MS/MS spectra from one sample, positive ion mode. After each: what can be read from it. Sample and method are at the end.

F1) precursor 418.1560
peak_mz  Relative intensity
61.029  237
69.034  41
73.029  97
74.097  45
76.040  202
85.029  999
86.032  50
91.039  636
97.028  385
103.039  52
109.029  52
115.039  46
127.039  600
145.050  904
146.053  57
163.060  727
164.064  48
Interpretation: Ion formula C14H28NO13+; adduct and structure open. Elutes at 18 s.
Peak assignments: 61.029 = C2H5O2+; 69.034 = C4H5O+; 73.029 = C3H5O2+; 85.029 = C4H5O2+; 91.039 = C3H7O3+; 97.028 = C5H5O2+; 103.039 = C4H7O3+; 109.029 = C6H5O2+; 115.039 = C5H7O3+; 127.039 = C6H7O3+; 145.050 = C6H9O4+; 163.060 = C6H11O5+

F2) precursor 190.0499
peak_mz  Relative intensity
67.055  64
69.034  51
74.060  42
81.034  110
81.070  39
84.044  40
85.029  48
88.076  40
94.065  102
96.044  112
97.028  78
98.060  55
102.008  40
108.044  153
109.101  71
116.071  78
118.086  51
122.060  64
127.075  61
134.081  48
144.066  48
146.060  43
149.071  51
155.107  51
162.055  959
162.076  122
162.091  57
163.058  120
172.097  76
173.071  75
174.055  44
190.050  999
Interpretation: Likely formula C10H7NO3 ([M+H]+, ion C10H8NO3+). Elutes at 70 s.
Peak assignments: 69.034 = C4H5O+; 81.034 = C5H5O+; 85.029 = C4H5O2+; 97.028 = C5H5O2+; 108.044 = C6H6NO+; 146.060 = C9H8NO+; 162.055 = C9H8NO2+; 190.050 = C10H8NO3+ (precursor)
Candidates for C10H7NO3 [M+H]+, with the chance of each: Kynurenic acid, O=C(O)c1cc(=O)c2ccccc2[nH]1, p=26%; 8-hydroxy-2-methylquinoline-5,6-dione, Cc1ccc2c(n1)C(O)=CC(=O)C2=O, p=5%; none of these, p=69%

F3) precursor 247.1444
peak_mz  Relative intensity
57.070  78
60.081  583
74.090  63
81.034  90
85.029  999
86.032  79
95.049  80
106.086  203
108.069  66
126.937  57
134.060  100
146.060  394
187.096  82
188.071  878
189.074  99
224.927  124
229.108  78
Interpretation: Ion formula C14H19N2O2+; adduct and structure open. Elutes at 71 s.
Peak assignments: 57.070 = C4H9+; 60.081 = C3H10N+; 81.034 = C5H5O+; 85.029 = C4H5O2+; 95.049 = C6H7O+; 106.086 = C4H12NO2+; 134.060 = C8H8NO+; 146.060 = C9H8NO+; 188.071 = C11H10NO2+

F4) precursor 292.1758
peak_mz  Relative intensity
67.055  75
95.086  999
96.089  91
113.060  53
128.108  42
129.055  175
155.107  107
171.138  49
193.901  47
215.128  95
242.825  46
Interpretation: Likely formula C13H22O6 ([M+NH4]+, ion C13H26NO6+). Class: Carboxylic acids and derivatives. Elutes at 233 s.
Peak assignments: 67.055 = C5H7+; 95.086 = C7H11+; 113.060 = C6H9O2+; 129.055 = C6H9O3+; 155.107 = C9H15O2+; 171.138 = C10H19O2+; 215.128 = C11H19O4+

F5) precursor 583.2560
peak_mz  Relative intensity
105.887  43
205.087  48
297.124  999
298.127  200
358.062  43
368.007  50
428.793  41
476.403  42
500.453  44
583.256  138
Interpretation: Ion formula C33H35N4O6+; adduct and structure open. Elutes at 245 s.
Peak assignments: 297.124 = C17H17N2O3+; 583.256 = C33H35N4O6+ (precursor)

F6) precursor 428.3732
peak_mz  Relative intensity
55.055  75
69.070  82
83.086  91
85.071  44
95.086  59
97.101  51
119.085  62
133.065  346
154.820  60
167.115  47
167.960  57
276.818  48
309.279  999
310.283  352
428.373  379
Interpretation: Ion formula C25H50NO4+; adduct and structure open. Elutes at 321 s.
Peak assignments: 55.055 = C4H7+; 69.070 = C5H9+; 83.086 = C6H11+; 95.086 = C7H11+; 97.101 = C7H13+; 119.085 = C9H11+; 133.065 = C9H9O+; 309.279 = C20H37O2+; 428.373 = C25H50NO4+ (precursor)
Candidates for C25H50NO4 [M]+, with the chance of each: CCCCCCCCC=CCCCCCCCC(=O)OCC[N+](C)(CCO)CCO, p=21%; CCCCCCCCC=CCCCCCCCC(=O)OCC[N+](C)(C)CC(O)CO, p=4%; none of these, p=75%

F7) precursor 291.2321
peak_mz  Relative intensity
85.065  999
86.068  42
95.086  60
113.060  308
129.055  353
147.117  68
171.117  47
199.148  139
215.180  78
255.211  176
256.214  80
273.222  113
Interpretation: Likely formula C19H30O2 ([M+H]+, ion C19H31O2+). Class: Steroids and steroid derivatives. Elutes at 344 s.
Peak assignments: 85.065 = C5H9O+; 95.086 = C7H11+; 113.060 = C6H9O2+; 147.117 = C11H15+; 215.180 = C16H23+; 255.211 = C19H27+; 273.222 = C19H29O+
Candidates for C19H30O2 [M+H]+, with the chance of each: androst-5-en-3beta,17beta-diol, CC12CCC(O)CC1=CCC1C2CCC2(C)C(O)CCC12, p=25%; Cetadiol, CC12CCC3C(CC=C4CC(O)CCC43C)C1CC(O)C2, p=12%; CC12CC(=O)CC1CCC1C2CCC2(C)C1CCC2(C)O, p=7%; none of these, p=56%

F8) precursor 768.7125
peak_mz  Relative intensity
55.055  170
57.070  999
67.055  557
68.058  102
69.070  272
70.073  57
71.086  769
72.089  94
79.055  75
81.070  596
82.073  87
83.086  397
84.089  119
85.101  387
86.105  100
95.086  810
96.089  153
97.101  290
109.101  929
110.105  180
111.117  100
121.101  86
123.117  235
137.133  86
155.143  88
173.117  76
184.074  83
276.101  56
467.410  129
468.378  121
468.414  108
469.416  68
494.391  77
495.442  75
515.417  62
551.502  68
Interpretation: Tentative composition C47H94NO6+. Elutes at 485 s.
Peak assignments: 55.055 = C4H7+; 57.070 = C4H9+; 67.055 = C5H7+; 69.070 = C5H9+; 71.086 = C5H11+; 79.055 = C6H7+; 81.070 = C6H9+; 83.086 = C6H11+; 85.101 = C6H13+; 95.086 = C7H11+; 97.101 = C7H13+; 109.101 = C8H13+; 111.117 = C8H15+; 121.101 = C9H13+; 123.117 = C9H15+; 137.133 = C10H17+; 155.143 = C10H19O+; 173.117 = C9H17O3+; 467.410 = C29H55O4+; 495.442 = C31H59O4+; 551.502 = C35H67O4+

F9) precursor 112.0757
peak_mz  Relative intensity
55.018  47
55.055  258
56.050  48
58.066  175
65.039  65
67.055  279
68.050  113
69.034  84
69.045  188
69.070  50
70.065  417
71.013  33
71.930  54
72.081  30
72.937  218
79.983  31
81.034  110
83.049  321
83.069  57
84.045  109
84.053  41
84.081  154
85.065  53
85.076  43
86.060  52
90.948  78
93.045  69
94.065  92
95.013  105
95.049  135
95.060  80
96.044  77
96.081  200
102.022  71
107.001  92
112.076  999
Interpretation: Ion formula C6H10NO+; adduct and structure open. Elutes at 523 s.
Peak assignments: 55.018 = C3H3O+; 55.055 = C4H7+; 56.050 = C3H6N+; 58.066 = C3H8N+; 65.039 = C5H5+; 67.055 = C5H7+; 68.050 = C4H6N+; 69.034 = C4H5O+; 69.070 = C5H9+; 70.065 = C4H8N+; 81.034 = C5H5O+; 83.049 = C5H7O+; 84.045 = C4H6NO+; 84.081 = C5H10N+; 85.065 = C5H9O+; 86.060 = C4H8NO+; 94.065 = C6H8N+; 95.049 = C6H7O+; 96.044 = C5H6NO+; 112.076 = C6H10NO+ (precursor)

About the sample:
Organism or sample type: Homo sapiens
Acquired on: Q Exactive
Study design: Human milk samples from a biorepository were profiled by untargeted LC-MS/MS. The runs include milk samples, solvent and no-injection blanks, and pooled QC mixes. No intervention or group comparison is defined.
Material: human milk
